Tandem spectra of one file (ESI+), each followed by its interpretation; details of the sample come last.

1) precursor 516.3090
  104.1069 : 10000 C5H14NO+
  184.0732 : 9854 C5H15NO4P+
  86.0964 : 2751 C5H12N+
  124.9997 : 1162 C2H6O4P+
  516.3082 : 834 C26H47NO7P+ (precursor)
  498.2977 : 446 C26H45NO6P+ (H2O lost)
Interpretation: lysophosphatidylcholine; LPC 18:4; C26H46NO7P; [M+H]+. tR 559 s.

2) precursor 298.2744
  280.2639 : 10000 C18H34NO+ (H2O lost)
  263.1647 : 2140
  95.0857 : 1896 C7H11+
  231.1382 : 1716
  281.1749 : 1643
  81.0702 : 1512 C6H9+
  121.1012 : 1277 C9H13+
  107.0857 : 1261 C8H11+
  249.1489 : 1260
  93.0702 : 1247 C7H9+
  235.1699 : 1167
  133.1017 : 1039
  203.1433 : 1019
  109.1012 : 995 C8H13+
  119.0856 : 843 C9H11+
  79.0546 : 817 C6H7+
  250.2538 : 811 C17H32N+ (CH4O2 lost)
  105.0701 : 804 C8H9+
  145.1013 : 760
  221.1544 : 755
  185.1328 : 728
  83.0857 : 723 C6H11+
Interpretation: Ion C18H36NO2+, likely [M+H]+ of C18H35NO2; structure open. (p = 0.85). tR 558 s.

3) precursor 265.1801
  247.1695 : 10000 C16H23O2+ (H2O lost)
  201.1639 : 2605 C15H21+ (CH2O2 + H2O lost)
  145.1013 : 2462
  159.1170 : 2289 C12H15+
  191.1068 : 1489 C12H15O2+ (C4H10O lost)
  205.1225 : 993 C13H17O2+ (C3H8O lost)
  219.1745 : 556 C15H23O+ (CH2O2 lost)
  131.0856 : 460 C10H11+
  119.0856 : 377
  265.1805 : 376 C16H25O3+ (precursor)
  163.1118 : 349
  173.1326 : 271
  147.1169 : 216
Interpretation: Ion C16H25O3+, likely [M+H]+ of C16H24O3; structure open. (p = 0.90). tR 562 s.

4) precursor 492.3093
  184.0736 : 10000 C5H15NO4P+
  104.1071 : 8066 C5H14NO+
  86.0966 : 1869 C5H12N+
  474.2990 : 814 C24H45NO6P+ (H2O lost)
  124.9999 : 694 C2H6O4P+
  81.0701 : 289
  95.0857 : 254
  107.0857 : 247
  109.1015 : 233
  133.1014 : 218
Interpretation: LPC 16:2, C24H46NO7P, [M+H]+; lysophosphatidylcholine by its class-specific fragments. tR 562 s.

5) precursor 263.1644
  203.1068 : 10000 C13H15O2+ (C3H8O lost)
  149.0599 : 2084 C9H9O2+
  175.1119 : 767 C12H15O+ (C4H8O2 lost)
  107.0493 : 593 C7H7O+
  81.0337 : 525 C5H5O+
  135.0805 : 490 C9H11O+
  185.0963 : 454 C13H13O+ (C3H10O2 lost)
  245.1175 : 450
  263.1644 : 378 C16H23O3+ (precursor)
  231.1021 : 310
  157.1015 : 309
  107.0857 : 294
  149.0962 : 276
  161.0600 : 273
  109.0650 : 265
  245.1540 : 255
  121.0650 : 251
  133.0650 : 249
  217.1227 : 239
  137.0600 : 211
  161.0961 : 208
  119.0856 : 206
Interpretation: Composition C16H23O3+; not identified further. (p = 1.00). tR 566 s.

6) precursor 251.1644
  219.1382 : 10000 C14H19O2+ (CH4O lost)
  173.1326 : 5127 C13H17+ (C2H6O3 lost)
  145.1012 : 1060
  191.1431 : 889 C13H19O+ (C2H4O2 lost)
  131.0856 : 832 C10H11+
  251.1644 : 390 C15H23O3+ (precursor)
  119.0856 : 271
Interpretation: Ion C15H23O3+, likely [M+H]+ of C15H22O3; structure open. (p = 0.96). tR 569 s.
Chance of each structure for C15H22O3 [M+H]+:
C=C1C2CCC(C)(C)C1CCC(=O)C2C(=O)OC (0.06)
3-(2-adamantyl)-2-(methoxymethyl)prop-2-enoic acid, COCC(=CC1C2CC3CC(C2)CC1C3)C(=O)O (0.04)
other (0.90)

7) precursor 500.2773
  359.2587 : 10000 C23H35O3+
  93.0701 : 5420 C7H9+
  107.0857 : 5015 C8H11+
  109.1014 : 4634 C8H13+
  81.0701 : 4558 C6H9+
  91.0543 : 4397 C7H7+
  105.0700 : 4341 C8H9+
  131.0856 : 4175 C10H11+
  79.0545 : 4102 C6H7+
  119.0858 : 4031 C9H11+
  95.0493 : 3821 C6H7O+
  133.1013 : 3635
  95.0856 : 3425 C7H11+
  145.1013 : 3027
  181.0416 : 2625
  121.1012 : 2617 C9H13+
  159.1174 : 2615 C12H15+
  97.0649 : 2502 C6H9O+
  157.1015 : 2336 C12H13+
  117.0701 : 2292 C9H9+
  109.0649 : 2112 C7H9O+
  135.0808 : 2006 C9H11O+
Interpretation: Level 3: LPE 20:5 | C25H42NO7P | [M+H]+. tR 571 s.

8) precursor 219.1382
  219.1384 : 10000 C14H19O2+ (precursor)
  159.1171 : 1184 C12H15+ (C2H4O2 lost)
  177.0912 : 1060 C11H13O2+ (C3H6 lost)
  204.1148 : 999 C13H16O2+•
  187.1120 : 875 C13H15O+ (CH4O lost)
  190.0990 : 560 C12H14O2+•
  191.1432 : 514 C13H19O+ (CO lost)
  131.0857 : 307 C10H11+ (C4H8O2 lost)
  159.0808 : 301 C11H11O+ (C3H8O lost)
  189.0910 : 279 C12H13O2+ (C2H6 lost)
  188.1197 : 276 C13H16O+•
  151.0757 : 251 C9H11O2+ (C5H8 lost)
  145.1015 : 234
  163.0756 : 228 C10H11O2+ (C4H8 lost)
  191.1069 : 208 C12H15O2+ (C2H4 lost)
  201.1278 : 206 C14H17O+ (H2O lost)
  173.1331 : 202 C13H17+ (CH2O2 lost)
  172.0886 : 179 C12H12O+•
  135.0807 : 175 C9H11O+ (C5H8O lost)
  149.0961 : 160 C10H13O+ (C4H6O lost)
  145.0649 : 158 C10H9O+ (C4H10O lost)
  117.0701 : 156 C9H9+
Interpretation: Composition C14H19O2+; not identified further. (p = 1.00). tR 564 s.

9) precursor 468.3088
  184.0735 : 10000 C5H15NO4P+
  104.1071 : 8423 C5H14NO+
  468.3093 : 1921 C22H47NO7P+ (precursor)
  86.0966 : 1727 C5H12N+
  450.2985 : 941 C22H45NO6P+ (H2O lost)
  125.0000 : 676 C2H6O4P+
  285.2427 : 356
Interpretation: Lipid: LPC 14:0 (C22H46NO7P, [M+H]+). tR 571 s.

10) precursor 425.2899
  109.1014 : 10000 C8H13+
  95.0493 : 3328 C6H7O+
  155.0706 : 2976 C8H11O3+
  81.0702 : 1544 C6H9+
  93.0700 : 1498 C7H9+
  159.1171 : 1431 C12H15+
  193.1591 : 1180 C13H21O+
  105.0701 : 1158 C8H9+
  109.0650 : 1147 C7H9O+
  107.0857 : 1127 C8H11+
  121.1014 : 1099 C9H13+
  95.0856 : 1023 C7H11+
  123.1170 : 992 C9H15+
  135.1170 : 950 C10H15+
  83.0494 : 904 C5H7O+
  151.1120 : 897 C10H15O+
  137.0600 : 770 C8H9O2+
  205.1227 : 697 C13H17O2+
  119.0858 : 683 C9H11+
  133.1013 : 664
  177.1276 : 566 C12H17O+
  145.1015 : 563
Interpretation: Ion C24H41O6+, likely [M+H]+ of C24H40O6; structure open. (p = 0.95). tR 570 s.

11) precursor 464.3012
  109.1013 : 10000 C8H13+
  135.1169 : 9331 C10H15+
  428.2801 : 8755 C26H38NO4+ (2 H2O lost)
  121.1013 : 7603 C9H13+
  151.1120 : 7407 C10H15O+
  107.0857 : 6255 C8H11+
  171.1170 : 5913 C13H15+
  446.2907 : 5854 C26H40NO5+ (H2O lost)
  159.1171 : 5825 C12H15+
  106.0500 : 5801 C3H8NO3+
  185.1327 : 5757 C14H17+
  147.1170 : 4805 C11H15+
  173.1327 : 4475 C13H17+
  133.1013 : 4316
  241.1953 : 4211 C18H25+
  145.1013 : 4136
  95.0856 : 3972 C7H11+
  346.2381 : 3684 C21H32NO3+
  214.1440 : 3262 C11H20NO3+
  161.1327 : 3250 C12H17+
  135.0806 : 3018 C9H11O+
  93.0700 : 2783 C7H9+
Interpretation: Composition C26H42NO6+; not identified further. (p = 1.00). tR 563 s.

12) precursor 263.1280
  203.1068 : 10000 C13H15O2+ (C2H4O2 lost)
  263.1281 : 2262 C15H19O4+ (precursor)
  149.0599 : 2089 C9H9O2+
  175.1119 : 773 C12H15O+ (C3H4O3 lost)
  107.0493 : 571 C7H7O+
  81.0337 : 515 C5H5O+
  135.0805 : 503 C9H11O+
  185.0963 : 453 C13H13O+ (C2H6O3 lost)
  245.1177 : 439 C15H17O3+ (H2O lost)
  231.1022 : 327
  157.1013 : 326
  107.0857 : 306
  245.1539 : 292
  89.0598 : 291
  217.1230 : 280
  109.0649 : 271
  161.0963 : 269
  133.0649 : 268
  149.0961 : 262
  121.0650 : 258
  231.1376 : 256
  137.0599 : 244
Interpretation: Composition C15H19O4+; not identified further. (p = 1.00). tR 566 s.

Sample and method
Source given for the study: Ocean Environmental Samples
Instrument: Q Exactive
Sample: method: Q Exactive; setting: ocean, CCE P2107 cruise
Study: 220420 CCEP2107JA EnvMetabOrbi
Tags: Ocean
